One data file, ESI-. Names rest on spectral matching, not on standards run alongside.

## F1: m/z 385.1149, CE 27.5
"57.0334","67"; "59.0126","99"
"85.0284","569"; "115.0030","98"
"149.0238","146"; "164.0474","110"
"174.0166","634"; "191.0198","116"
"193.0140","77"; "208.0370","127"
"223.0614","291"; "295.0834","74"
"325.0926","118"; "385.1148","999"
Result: Fragments: 325.0926 C15H17O8-, 223.0614 C11H11O5-, 149.0238 C8H5O3-. Composition C17H21O10-; not identified further.

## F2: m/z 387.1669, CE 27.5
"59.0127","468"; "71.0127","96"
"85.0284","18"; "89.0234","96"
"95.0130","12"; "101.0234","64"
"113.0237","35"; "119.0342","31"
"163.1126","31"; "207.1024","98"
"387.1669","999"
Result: Neutral losses: C6H12O6 (a hexose) to 207.1024. Marker ions: 113.0237 hexuronic-acid or hexose ring fragment. Level 2: 12:4+3O fatty acyl hexoside | C18H28O9 | [M-H]- | O=C(O)CC1CCC(=O)C1CC=CCCOC1OC(CO)C(O)C(O)C1O A positional isomer or stereoisomer could give the same spectrum.

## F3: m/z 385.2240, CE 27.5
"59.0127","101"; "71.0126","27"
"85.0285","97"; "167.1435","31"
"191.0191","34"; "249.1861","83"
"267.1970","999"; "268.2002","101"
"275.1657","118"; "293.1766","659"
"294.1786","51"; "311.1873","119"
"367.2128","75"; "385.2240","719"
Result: Fragment formulas: 311.1873 C17H27O5-, 293.1766 C17H25O4-, 275.1657 C17H23O3-, 267.1970 C16H27O3-. Composition C20H33O7-; not identified further.

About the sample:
Species named by the depositors: Lespedeza thunbergii subsp. Formosa
MS platform: Q Exactive
Study: Reference metabolome of Lespedeza thunbergii subsp. Formosa, several tissues, redundant spectra removed
